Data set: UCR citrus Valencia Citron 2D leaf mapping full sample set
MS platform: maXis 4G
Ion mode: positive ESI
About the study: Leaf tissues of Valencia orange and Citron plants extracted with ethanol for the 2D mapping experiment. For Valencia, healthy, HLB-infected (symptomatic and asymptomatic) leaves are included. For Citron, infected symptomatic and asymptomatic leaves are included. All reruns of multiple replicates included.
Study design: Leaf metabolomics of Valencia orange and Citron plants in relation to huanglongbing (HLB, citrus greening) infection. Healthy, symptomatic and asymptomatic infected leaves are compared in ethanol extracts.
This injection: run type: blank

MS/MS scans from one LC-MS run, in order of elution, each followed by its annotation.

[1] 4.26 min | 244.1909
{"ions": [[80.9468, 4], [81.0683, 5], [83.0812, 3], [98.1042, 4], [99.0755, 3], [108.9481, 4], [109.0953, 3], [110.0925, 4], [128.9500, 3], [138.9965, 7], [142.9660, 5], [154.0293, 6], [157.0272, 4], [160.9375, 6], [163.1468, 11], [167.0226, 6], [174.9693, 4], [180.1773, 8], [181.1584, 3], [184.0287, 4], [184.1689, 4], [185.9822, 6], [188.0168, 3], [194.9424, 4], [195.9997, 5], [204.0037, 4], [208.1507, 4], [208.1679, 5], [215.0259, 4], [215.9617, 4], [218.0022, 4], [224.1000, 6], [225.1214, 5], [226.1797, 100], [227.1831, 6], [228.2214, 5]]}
Likely formula C13H25NO3 ([M+H]+, ion C13H26NO3+). (p = 0.91).
Possible structures for C13H25NO3 [M+H]+ (probability): N-Undecanoylglycine, CCCCCCCCCCC(=O)NCC(=O)O, p=0.15; other, p=0.85
Annotated peaks: 81.0683 C6H9+ (C7H17NO3 lost); 163.1468 C12H19+ (CH7NO3 lost); 184.1689 C11H22NO+ (C2H4O2 lost); 208.1679 C13H22NO+ (2 H2O lost); 226.1797 C13H24NO2+ (H2O lost)

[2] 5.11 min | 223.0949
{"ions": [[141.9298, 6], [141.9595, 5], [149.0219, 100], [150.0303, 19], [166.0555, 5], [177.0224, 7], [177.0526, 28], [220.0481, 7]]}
[M+H]+ of C12H14O4: Diethyl phthalate, CCOC(=O)c1ccccc1C(=O)OCC. (p = 0.90).
Possible structures for C12H14O4 [M+H]+ (probability): Diethyl phthalate, CCOC(=O)c1ccccc1C(=O)OCC, p=0.90; other, p=0.10
Annotated peaks: 149.0219 C8H5O3+ (C4H10O lost); 177.0526 C10H9O3+ (C2H6O lost)

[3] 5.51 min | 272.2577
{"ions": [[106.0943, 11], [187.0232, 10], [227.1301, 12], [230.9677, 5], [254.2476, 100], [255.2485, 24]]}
Ion formula C16H34NO2+; adduct and structure open. (p = 0.96).
Possible structures for C16H33NO2 [M+H]+ (probability): 3-dehydrohexadecasphinganine, CCCCCCCCCCCCCC(=O)C(N)CO, p=0.20; other, p=0.80
Annotated peaks: 254.2476 C16H32NO+ (H2O lost)

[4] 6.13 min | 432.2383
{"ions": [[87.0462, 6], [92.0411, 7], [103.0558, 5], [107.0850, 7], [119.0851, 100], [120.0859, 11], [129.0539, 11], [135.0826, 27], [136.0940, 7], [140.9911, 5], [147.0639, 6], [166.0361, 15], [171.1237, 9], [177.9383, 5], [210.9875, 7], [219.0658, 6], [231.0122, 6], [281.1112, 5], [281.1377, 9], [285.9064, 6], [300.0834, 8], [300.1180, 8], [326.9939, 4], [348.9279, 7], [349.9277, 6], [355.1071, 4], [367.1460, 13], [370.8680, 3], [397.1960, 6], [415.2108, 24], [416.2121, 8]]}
Ion formula C24H34NO6+; adduct and structure open. (p = 0.91).
Annotated peaks: 107.0850 C8H11+; 119.0851 C9H11+; 129.0539 C6H9O3+; 147.0639 C6H11O4+; 219.0658 C12H11O4+; 281.1377 C15H21O5+ (C9H13NO lost); 415.2108 C24H31O6+ (NH3 lost)

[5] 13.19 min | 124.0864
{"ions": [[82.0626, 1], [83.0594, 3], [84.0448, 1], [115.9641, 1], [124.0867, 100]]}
Ion formula C6H10N3+; adduct and structure open. (p = 0.93).
Annotated peaks: 83.0594 C4H7N2+ (C2H3N lost); 124.0867 C6H10N3+ precursor
